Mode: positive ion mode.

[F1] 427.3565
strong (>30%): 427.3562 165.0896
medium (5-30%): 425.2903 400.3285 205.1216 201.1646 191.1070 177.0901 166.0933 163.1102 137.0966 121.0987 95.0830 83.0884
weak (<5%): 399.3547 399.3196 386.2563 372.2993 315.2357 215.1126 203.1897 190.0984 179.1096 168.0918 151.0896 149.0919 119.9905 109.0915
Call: Likely formula C29H46O2 ([M+H]+, ion C29H47O2+). Class: Prenol lipids. tR 10.1 min.
Assigned peaks: 163.1102: C11H15O+; 165.0896: C10H13O2+; 177.0901: C11H13O2+; 205.1216: C13H17O2+; 427.3562: precursor
Candidates for C29H46O2 [M+H]+, with the chance of each: CC(C)=CCCC(C)=CCCC(C)CCCC1(C)CCc2c(C)c(O)c(C)c(C)c2O1 (0.32); C=CC(C(C)CCC=C(C)CCCC(C)C)C1(C)CCc2c(C)c(O)c(C)c(C)c2O1 (0.14); Cc1c(C)c2c(c(C)c1O)CCC(C)(CCCC(C)CC=CC(C)C=CCC(C)C)O2 (0.06); not listed (0.48)

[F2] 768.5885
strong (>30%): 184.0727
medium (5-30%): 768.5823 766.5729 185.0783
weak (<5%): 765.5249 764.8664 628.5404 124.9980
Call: ether phosphatidylcholine; PC O-36:4; C44H82NO7P; [M+H]+. tR 12.2 min.
Assigned peaks: 184.0727: C5H15NO4P+; 628.5404: C37H75NO4P+; 768.5823: precursor

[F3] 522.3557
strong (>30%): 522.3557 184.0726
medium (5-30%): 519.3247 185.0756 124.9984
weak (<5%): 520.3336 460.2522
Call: [M+H]+ of LPC 18:1, C26H52NO7P; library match, given at the level the spectrum supports. Alternative with the same formula: LPC 18:1 or its isomer PC O-18:1. (lysophosphatidylcholine). tR 7.6 min.
Assigned peaks: 124.9984: C2H6O4P+; 184.0726: C5H15NO4P+; 522.3557: precursor

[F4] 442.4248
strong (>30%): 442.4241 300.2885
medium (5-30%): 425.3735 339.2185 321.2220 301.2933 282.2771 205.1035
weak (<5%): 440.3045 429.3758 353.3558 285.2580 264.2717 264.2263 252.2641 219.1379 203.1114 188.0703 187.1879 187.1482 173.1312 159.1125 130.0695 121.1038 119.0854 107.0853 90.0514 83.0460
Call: The ion is C27H56NO3+. tR 10.0 min.
Assigned peaks: 107.0853: C8H11+; 119.0854: C9H11+; 173.1312: C13H17+; 282.2771: C18H36NO+; 300.2885: C18H38NO2+; 442.4241: precursor

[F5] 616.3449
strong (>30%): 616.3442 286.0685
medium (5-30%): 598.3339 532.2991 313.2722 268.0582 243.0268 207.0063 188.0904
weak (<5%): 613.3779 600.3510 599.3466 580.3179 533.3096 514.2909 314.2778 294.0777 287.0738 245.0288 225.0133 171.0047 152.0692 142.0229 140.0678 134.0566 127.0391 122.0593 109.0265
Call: Likely formula C27H54NO12P ([M+H]+, ion C27H55NO12P+). Class: Glycerophospholipids. tR 7.4 min.
Assigned peaks: 152.0692: C8H10NO2+; 171.0047: C3H8O6P+; 188.0904: C8H14NO4+; 225.0133: C6H10O7P+; 243.0268: C13H7O5+; 268.0582: C15H10NO4+; 286.0685: C15H12NO5+; 313.2722: C19H37O3+; 532.2991: C26H47NO8P+ loss of CH8O4; 580.3179: C27H51NO10P+ loss of 2 H2O; 616.3442: precursor
Candidates for C27H54NO12P [M+H]+, with the chance of each: CCCCCCCCCCCCCCCC(=O)OCC(O)COP(=O)(O)OCCNCC1(O)OCC(O)C(O)C1O (0.06); CCCCCCCCCCCCCCCC(=O)OCC(O)COC1OC(COP(=O)(O)OCCN)C(O)C(O)C1O (in silico) (0.06); not listed (0.88)

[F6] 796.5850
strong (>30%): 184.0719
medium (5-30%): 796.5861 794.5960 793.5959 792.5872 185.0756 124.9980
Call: The ion is C45H83NO8P+. Class: Glycerophospholipids. tR 12.1 min.
Assigned peaks: 184.0719: C5H15NO4P+; 796.5861: precursor

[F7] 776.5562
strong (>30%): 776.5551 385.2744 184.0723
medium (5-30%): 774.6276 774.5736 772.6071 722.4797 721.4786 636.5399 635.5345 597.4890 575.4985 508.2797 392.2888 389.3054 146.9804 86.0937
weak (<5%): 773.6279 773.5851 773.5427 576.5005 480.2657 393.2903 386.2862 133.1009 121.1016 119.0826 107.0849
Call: The ion is C45H79NO7P+. Class: Glycerophospholipids. tR 11.5 min.
Assigned peaks: 184.0723: C5H15NO4P+; 385.2744: C28H35N+•; 392.2888: C20H43NO4P+; 508.2797: C27H43NO6P+; 575.4985: C37H67O4+; 597.4890: C42H63NO+•; 635.5345: C43H71O3+; 776.5551: precursor

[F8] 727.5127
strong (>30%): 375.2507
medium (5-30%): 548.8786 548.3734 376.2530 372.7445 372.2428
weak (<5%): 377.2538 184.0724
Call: The ion is C42H72NaO8+. tR 8.6 min.
Assigned peaks: 372.2428: C27H32O+•; 375.2507: C23H35O4+

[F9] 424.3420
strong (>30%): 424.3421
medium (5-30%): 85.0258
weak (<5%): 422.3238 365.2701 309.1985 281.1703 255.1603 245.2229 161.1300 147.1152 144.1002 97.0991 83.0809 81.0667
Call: CAR 18:2, C25H45NO4, [M+H]+ (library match). tR 7.7 min.
Assigned peaks: 144.1002: C7H14NO2+; 147.1152: C11H15+; 424.3421: precursor

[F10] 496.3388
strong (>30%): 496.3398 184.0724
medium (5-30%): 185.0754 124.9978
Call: LPC 16:0, C24H50NO7P, [M+H]+ (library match). Belongs to lysophosphatidylcholine. tR 7.4 min.
Assigned peaks: 184.0724: C5H15NO4P+; 496.3398: precursor

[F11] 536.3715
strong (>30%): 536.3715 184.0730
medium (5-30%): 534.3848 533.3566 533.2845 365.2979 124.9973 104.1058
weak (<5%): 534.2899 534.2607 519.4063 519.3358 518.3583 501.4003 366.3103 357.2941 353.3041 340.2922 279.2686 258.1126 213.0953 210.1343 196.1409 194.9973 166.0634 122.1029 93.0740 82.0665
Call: [M+H]+ of LPC 19:1, C27H54NO7P (rule-based lipid annotation). tR 8.3 min.
Assigned peaks: 104.1058: C5H14NO+; 166.0634: C12H8N+; 184.0730: C5H15NO4P+; 353.3041: C22H41O3+; 366.3103: C19H45NO3P+; 518.3583: C27H53NO6P+ loss of H2O; 536.3715: precursor

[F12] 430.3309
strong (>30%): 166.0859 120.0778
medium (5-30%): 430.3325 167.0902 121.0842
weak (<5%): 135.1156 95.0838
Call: Likely formula C27H43NO3 ([M+H]+, ion C27H44NO3+). Class: Carboxylic acids and derivatives. tR 10.4 min.
Assigned peaks: 121.0842: C5H13O3+; 166.0859: C9H12NO2+; 430.3325: precursor

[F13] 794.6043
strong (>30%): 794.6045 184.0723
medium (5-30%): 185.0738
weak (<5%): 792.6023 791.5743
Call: [M+H]+ of PC O-38:5, C46H84NO7P (rule-based lipid annotation). tR 12.4 min.
Assigned peaks: 184.0723: C5H15NO4P+; 794.6045: precursor

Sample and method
Organism: Mus musculus
Mass spectrometer: maXis
This injection: genotype: Iga knockout; health: NASH, HCC, no IgA; material: feces; antibiotics: none; extract: ethanol-water (9:1); strain: C57Bl/6; time: 11 months; method: reverse phase C18, ESI positive, maXis Impact HD; treatment: high-fat diet
Study: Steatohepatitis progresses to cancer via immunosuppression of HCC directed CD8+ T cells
